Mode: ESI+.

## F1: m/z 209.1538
S, > 20 %: m/z 165.128 [C11H17O+]	209.154 [precursor]	109.065 [C7H9O+]	95.050 [C6H7O+]
M, 5–20 %: m/z 121.101 [C9H13+]	107.086 [C8H11+]	69.034 [C4H5O+]	95.086 [C7H11+]	123.081 [C8H11O+]	149.096 [C10H13O+]
Assignment: Composition C13H21O2+; not identified further. CE 27.5.

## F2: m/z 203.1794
S, > 20 %: m/z 105.070 [C8H9+]	203.180 [precursor]	147.117 [C11H15+]	133.101 [C10H13+]	119.086 [C9H11+]	95.086 [C7H11+]	81.071 [C6H9+]	109.102 [C8H13+]	161.133 [C12H17+]
M, 5–20 %: m/z 69.071 [C5H9+]
Assignment: Composition C15H23+; not identified further. CE 27.5.

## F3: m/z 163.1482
S, > 20 %: m/z 107.086 [C8H11+]	69.071 [C5H9+]	121.101 [C9H13+]	135.044	163.148 [precursor]	131.049	103.055	93.071 [C7H9+]	79.055 [C6H7+]	135.117 [C10H15+]
Assignment: Composition C12H19+; not identified further. CE 27.5.

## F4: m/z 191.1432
S, > 20 %: m/z 191.143 [precursor]	147.117 [C11H15+]
M, 5–20 %: m/z 121.065 [C8H9O+]	93.071 [C7H9+]	107.086 [C8H11+]	69.071 [C5H9+]	173.133 [C13H17+]	121.101 [C9H13+]	133.101 [C10H13+]	135.081 [C9H11O+]
Assignment: Composition C13H19O+; not identified further. CE 27.5.
Structure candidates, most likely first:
4-[(E)-but-2-enylidene]-3,5,5-trimethylcyclohex-2-en-1-one, CC=CC=C1C(C)=CC(=O)CC1(C)C as [M+H]+ 0.06
4-Oxo-.beta.-isodamascol, C=C(C)C(O)C1=C(C)C(=O)CCC1(C)C as [M+H-H2O]+ 0.04
CC12C=CC(=O)CC1C(C)(C)C(O)CC2 as [M+H-H2O]+ 0.03
none of these 0.87

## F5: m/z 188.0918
S, > 20 %: m/z 84.045 [C4H6NO+]	85.029 [C4H5O2+]
M, 5–20 %: m/z 188.092 [precursor]	61.029 [C2H5O2+]	87.045 [C4H7O2+]	160.076	59.050 [C3H7O+]	128.071 [C6H10NO2+]
W, ≤ 5 %: m/z 83.050 [C5H7O+]	126.055 [C6H8NO2+]
Assignment: Composition C8H14NO4+; not identified further. CE 27.5.

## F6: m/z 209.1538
S, > 20 %: m/z 55.055 [C4H7+]	97.065 [C6H9O+]	121.101 [C9H13+]	209.154 [precursor]	191.143 [C13H19O+]	153.018	69.071 [C5H9+]	181.050	95.050 [C6H7O+]	83.050 [C5H7O+]
Assignment: Composition C13H21O2+; not identified further. CE 27.5.

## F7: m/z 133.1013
S, > 20 %: m/z 133.101 [precursor]	105.070 [C8H9+]
M, 5–20 %: m/z 91.055 [C7H7+]	131.086	117.070 [C9H9+]	118.078 [C9H10+•]
W, ≤ 5 %: m/z 93.070 [C7H9+]	79.055 [C6H7+]	115.055	106.074
Assignment: Composition C10H13+; not identified further. CE 27.5.

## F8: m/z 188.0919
S, > 20 %: m/z 84.045 [C4H6NO+]	85.029 [C4H5O2+]
M, 5–20 %: m/z 188.092 [precursor]	160.075	61.029 [C2H5O2+]	87.045 [C4H7O2+]	128.071 [C6H10NO2+]	126.055 [C6H8NO2+]	83.050 [C5H7O+]
W, ≤ 5 %: m/z 110.060
Assignment: Composition C8H14NO4+; not identified further. CE 27.5.

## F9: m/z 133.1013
S, > 20 %: m/z 133.101 [precursor]	105.070 [C8H9+]
M, 5–20 %: m/z 91.055 [C7H7+]	131.086	118.078 [C9H10+•]
W, ≤ 5 %: m/z 79.055 [C6H7+]	117.070 [C9H9+]	93.071 [C7H9+]	115.055	103.055 [C8H7+]
Assignment: Composition C10H13+; not identified further. CE 27.5.

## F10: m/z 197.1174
S, > 20 %: m/z 179.107 [C11H15O2+]	197.117 [precursor]	133.101 [C10H13+]	107.086 [C8H11+]	135.117 [C10H15+]	150.969	173.985	161.096 [C11H13O+]	105.070 [C8H9+]	93.070 [C7H9+]
Assignment: C11H16O3, [M+H]+: Loliolide or an isomer (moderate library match). CC1(C)CC(O)CC2(C)OC(=O)C=C12. CE 27.5.

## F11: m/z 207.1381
S, > 20 %: m/z 93.070 [C7H9+]	147.117 [C11H15+]	79.055 [C6H7+]	91.055 [C7H7+]	207.138 [precursor]	67.055 [C5H7+]	105.070 [C8H9+]	171.117 [C13H15+]	81.071 [C6H9+]
M, 5–20 %: m/z 95.050 [C6H7O+]
Assignment: Composition C13H19O2+; not identified further. CE 27.5.

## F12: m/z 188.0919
S, > 20 %: m/z 84.045 [C4H6NO+]
M, 5–20 %: m/z 85.029 [C4H5O2+]	188.092 [precursor]	61.029 [C2H5O2+]	87.045 [C4H7O2+]	128.071 [C6H10NO2+]
W, ≤ 5 %: m/z 126.055 [C6H8NO2+]	83.050	110.061	59.050
Assignment: Composition C8H14NO4+; not identified further. Class: Organooxygen compounds. CE 27.5.

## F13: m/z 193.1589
S, > 20 %: m/z 175.148 [C13H19+]	193.159 [precursor]	109.102 [C8H13+]	133.101 [C10H13+]	119.086 [C9H11+]	135.117 [C10H15+]	121.102 [C9H13+]	95.086 [C7H11+]	107.086 [C8H11+]	105.070 [C8H9+]
Assignment: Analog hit: 12-Hydroxy lauric acid | O=C(O)CCCCCCCCCCCO | [M+H-2H2O]+ | delta +12.0000 | +C. (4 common, 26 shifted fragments) That gives C13H21O+. The formula is firmer than the structure. CE 27.5.

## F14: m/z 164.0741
S, > 20 %: m/z 102.055 [C4H8NO2+]	56.050 [C3H6N+]	74.061 [C3H8NO+]	74.024 [C2H4NO2+]
M, 5–20 %: m/z 119.019	84.045 [C4H6NO+]	142.035
W, ≤ 5 %: m/z 137.029	160.045	85.029 [C4H5O2+]
Assignment: S-methylmethionine, C6H14NO2S, [M]+, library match (level 2). SMILES C[S+](C)CCC(N)C(=O)O. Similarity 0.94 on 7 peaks. CE 27.5.

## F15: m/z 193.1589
S, > 20 %: m/z 193.159 [precursor]	109.102 [C8H13+]	175.148 [C13H19+]	105.070 [C8H9+]	119.086 [C9H11+]	133.101 [C10H13+]	95.086 [C7H11+]	121.102 [C9H13+]	137.096 [C9H13O+]	67.055 [C5H7+]
Assignment: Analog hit: 12-Hydroxy lauric acid | O=C(O)CCCCCCCCCCCO | [M+H-2H2O]+ | delta +12.0000 | +C. (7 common, 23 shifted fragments) Ion formula C13H21O+. The scaffold is a hypothesis. CE 27.5.

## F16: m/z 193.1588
S, > 20 %: m/z 193.159 [precursor]	175.148 [C13H19+]	133.101 [C10H13+]	109.102 [C8H13+]	119.086 [C9H11+]	121.102 [C9H13+]	135.117 [C10H15+]	95.086 [C7H11+]	107.086 [C8H11+]	105.070 [C8H9+]
Assignment: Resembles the [M+H-2H2O]+ spectrum of 12-Hydroxy lauric acid (O=C(O)CCCCCCCCCCCO, m/z 181.1587); the precursor differs by +C. 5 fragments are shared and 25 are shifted. That gives C13H21O+. The formula is firmer than the structure. CE 27.5.

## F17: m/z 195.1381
S, > 20 %: m/z 81.071 [C6H9+]	163.039	67.055 [C5H7+]	93.070 [C7H9+]	79.055 [C6H7+]	95.086 [C7H11+]	56.966	107.086 [C8H11+]	135.117 [C10H15+]	91.055 [C7H7+]
Assignment: Composition C12H19O2+; not identified further. CE 27.5.

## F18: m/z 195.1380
S, > 20 %: m/z 81.071 [C6H9+]	163.039	93.070 [C7H9+]	67.055 [C5H7+]	177.055	95.086 [C7H11+]	79.055 [C6H7+]	135.117 [C10H15+]	107.050 [C7H7O+]	107.086 [C8H11+]
Assignment: Composition C12H19O2+; not identified further. CE 27.5.

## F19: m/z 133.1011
S, > 20 %: m/z 91.055 [C7H7+]	105.070 [C8H9+]	133.101 [precursor]
M, 5–20 %: m/z 104.063 [C8H8+•]
W, ≤ 5 %: m/z 92.058	79.055
Assignment: Composition C10H13+; not identified further. CE 27.5.

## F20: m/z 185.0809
S, > 20 %: m/z 153.055 [C8H9O3+]	125.060 [C7H9O2+]	185.081 [precursor]	154.063 [C8H10O3+•]	110.037 [C6H6O2+•]
M, 5–20 %: m/z 139.039 [C7H7O3+]	138.990	111.045 [C6H7O2+]	170.057	95.013 [C5H3O2+]
Assignment: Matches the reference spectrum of 3,4,5-Trimethoxyphenol. Formula C9H12O4, ion [M+H]+, structure COc1cc(O)cc(OC)c1OC. CE 27.5.

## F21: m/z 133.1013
S, > 20 %: m/z 133.101 [precursor]	105.070 [C8H9+]
M, 5–20 %: m/z 91.055 [C7H7+]	131.086	118.078 [C9H10+•]
W, ≤ 5 %: m/z 117.070 [C9H9+]	115.055	79.055 [C6H7+]	93.071 [C7H9+]	103.055 [C8H7+]
Assignment: Composition C10H13+; not identified further. CE 27.5.

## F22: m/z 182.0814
S, > 20 %: m/z 164.071 [C9H10NO2+]	123.044 [C7H7O2+]	95.050 [C6H7O+]	136.076 [C8H10NO+]	137.060 [C8H9O2+]	182.081 [precursor]	147.044 [C9H7O2+]	91.055 [C7H7+]	119.049 [C8H7O+]	165.055 [C9H9O3+]
Assignment: Tentative composition C9H12NO3+. CE 27.5.

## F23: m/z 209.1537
S, > 20 %: m/z 133.101 [C10H13+]	137.096 [C9H13O+]	107.086 [C8H11+]	209.154 [precursor]	191.143 [C13H19O+]	109.065 [C7H9O+]	95.050 [C6H7O+]	121.101 [C9H13+]	149.060	135.081 [C9H11O+]
Assignment: Composition C13H21O2+; not identified further. CE 27.5.

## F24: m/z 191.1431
S, > 20 %: m/z 191.143 [precursor]	133.101 [C10H13+]	131.086 [C10H11+]	173.133 [C13H17+]	105.070 [C8H9+]	107.086 [C8H11+]	135.081 [C9H11O+]	91.055 [C7H7+]	121.102 [C9H13+]	119.086 [C9H11+]
Assignment: Composition C13H19O+; not identified further. CE 27.5.
Structure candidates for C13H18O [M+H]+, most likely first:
4-(2,6,6-trimethylcyclohex-2-en-1-ylidene)but-3-en-2-one, CC(=O)C=C=C1C(C)=CCCC1(C)C 0.25
4-(6,6-dimethyl-2-bicyclo[3.1.1]hept-2-enyl)but-3-en-2-one, CC(=O)C=CC1=CCC2CC1C2(C)C 0.07
6,10-dimethylundeca-3,5,7,9-tetraen-2-one, CC(=O)C=CC=C(C)C=CC=C(C)C 0.04
CC(=O)C=CC1=C(C)CC2C1C2(C)C 0.04
none of these 0.60

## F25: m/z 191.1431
S, > 20 %: m/z 191.143 [precursor]	133.101 [C10H13+]	160.051	107.086 [C8H11+]
M, 5–20 %: m/z 173.133 [C13H17+]	149.096 [C10H13O+]	135.081 [C9H11O+]	105.070 [C8H9+]	131.086 [C10H11+]	121.102 [C9H13+]
Assignment: Composition C13H19O+; not identified further. CE 27.5.
Structure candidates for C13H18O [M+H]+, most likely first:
4-(6,6-dimethyl-2-bicyclo[3.1.1]hept-2-enyl)but-3-en-2-one, CC(=O)C=CC1=CCC2CC1C2(C)C 0.07
4-[(E)-but-2-enylidene]-3,5,5-trimethylcyclohex-2-en-1-one, CC=CC=C1C(C)=CC(=O)CC1(C)C 0.04
none of these 0.89

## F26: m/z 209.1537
S, > 20 %: m/z 95.050 [C6H7O+]	209.154 [precursor]	121.101 [C9H13+]	55.055 [C4H7+]	167.143 [C11H19O+]	83.050 [C5H7O+]	151.112 [C10H15O+]	107.086 [C8H11+]	109.065 [C7H9O+]	83.086 [C6H11+]
Assignment: Composition C13H21O2+; not identified further. CE 27.5.

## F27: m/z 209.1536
S, > 20 %: m/z 209.154 [precursor]	109.065 [C7H9O+]	95.050 [C6H7O+]	121.101 [C9H13+]	149.060	55.055 [C4H7+]	107.086 [C8H11+]	177.055	83.050 [C5H7O+]	167.143 [C11H19O+]
Assignment: Composition C13H21O2+; not identified further. CE 27.5.

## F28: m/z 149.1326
S, > 20 %: m/z 121.102 [C9H13+]	107.086 [C8H11+]	121.029	93.071 [C7H9+]	105.070 [C8H9+]	149.133 [precursor]
M, 5–20 %: m/z 65.039 [C5H5+]	91.055 [C7H7+]	79.055 [C6H7+]	69.071 [C5H9+]
Assignment: Composition C11H17+; not identified further. CE 27.5.

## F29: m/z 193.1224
S, > 20 %: m/z 105.070 [C8H9+]	161.060	133.065 [C9H9O+]	119.086 [C9H11+]	91.055 [C7H7+]
M, 5–20 %: m/z 93.070 [C7H9+]	115.055 [C9H7+]	57.034 [C3H5O+]	79.055 [C6H7+]	133.101 [C10H13+]
Assignment: Composition C12H17O2+; not identified further. CE 27.5.

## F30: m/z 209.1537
S, > 20 %: m/z 209.154 [precursor]	95.050 [C6H7O+]	153.091 [C9H13O2+]	191.143 [C13H19O+]	107.086 [C8H11+]	121.101 [C9H13+]	99.081 [C6H11O+]
M, 5–20 %: m/z 177.055	83.013 [C4H3O2+]	99.045 [C5H7O2+]
Assignment: Composition C13H21O2+; not identified further. CE 27.5.

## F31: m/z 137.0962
S, > 20 %: m/z 137.096 [precursor]	122.073 [C8H10O+•]	95.086 [C7H11+]	109.102 [C8H13+]	81.071 [C6H9+]	67.055 [C5H7+]
M, 5–20 %: m/z 122.037	119.086 [C9H11+]	107.050 [C7H7O+]	91.055 [C7H7+]
Assignment: Composition C9H13O+; not identified further. CE 27.5.

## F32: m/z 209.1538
S, > 20 %: m/z 109.065 [C7H9O+]	135.081 [C9H11O+]	191.143 [C13H19O+]
M, 5–20 %: m/z 209.154 [precursor]	149.060	121.065 [C8H9O+]	109.102 [C8H13+]	91.055 [C7H7+]	123.081 [C8H11O+]	106.042
Assignment: Composition C13H21O2+; not identified further. CE 27.5.

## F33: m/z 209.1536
S, > 20 %: m/z 95.050 [C6H7O+]	209.154 [precursor]	153.091 [C9H13O2+]	109.065 [C7H9O+]	99.045 [C5H7O2+]	55.055 [C4H7+]	191.143 [C13H19O+]	83.050 [C5H7O+]	107.086 [C8H11+]	167.143 [C11H19O+]
Assignment: Composition C13H21O2+; not identified further. CE 27.5.

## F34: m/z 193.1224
S, > 20 %: m/z 105.070 [C8H9+]	161.060	133.065 [C9H9O+]	119.086 [C9H11+]	91.055 [C7H7+]
M, 5–20 %: m/z 93.070 [C7H9+]	115.055 [C9H7+]	57.034 [C3H5O+]	79.055 [C6H7+]	133.101 [C10H13+]
Assignment: Composition C12H17O2+; not identified further. CE 27.5.

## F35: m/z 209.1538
S, > 20 %: m/z 55.055 [C4H7+]	121.101 [C9H13+]	167.143 [C11H19O+]	83.050 [C5H7O+]	151.112 [C10H15O+]	95.050 [C6H7O+]	83.086 [C6H11+]	209.153 [precursor]	107.086 [C8H11+]	93.070 [C7H9+]
Assignment: Composition C13H21O2+; not identified further. CE 27.5.

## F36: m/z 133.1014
S, > 20 %: m/z 133.101 [precursor]	105.070 [C8H9+]
M, 5–20 %: m/z 91.055 [C7H7+]	131.086	118.078 [C9H10+•]	117.070 [C9H9+]	115.055
W, ≤ 5 %: m/z 79.055 [C6H7+]	93.070 [C7H9+]	103.055 [C8H7+]
Assignment: Composition C10H13+; not identified further. CE 27.5.

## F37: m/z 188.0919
S, > 20 %: m/z 84.045 [C4H6NO+]
M, 5–20 %: m/z 85.029 [C4H5O2+]	188.092 [precursor]	61.029 [C2H5O2+]	87.045 [C4H7O2+]
W, ≤ 5 %: m/z 126.055 [C6H8NO2+]	128.071 [C6H10NO2+]	83.050 [C5H7O+]	110.061	59.050
Assignment: Composition C8H14NO4+; not identified further. CE 27.5.

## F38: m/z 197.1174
S, > 20 %: m/z 107.086 [C8H11+]	197.117 [precursor]	133.101 [C10H13+]	179.107 [C11H15O2+]	150.969	173.985
M, 5–20 %: m/z 105.070 [C8H9+]	161.096 [C11H13O+]	135.117 [C10H15+]	132.958
Assignment: Formula C11H16O3, ion [M+H]+. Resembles Loliolide (CC12CC(O)CC(C)(C)C1=CC(=O)O2) but not peak for peak; possibly an isomer. CE 27.5.

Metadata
Organism listed for the study: Macadamia ternifolia
MS platform: Q Exactive
Data set: Reference metabolome of Macadamia ternifolia, several tissues, redundant spectra removed
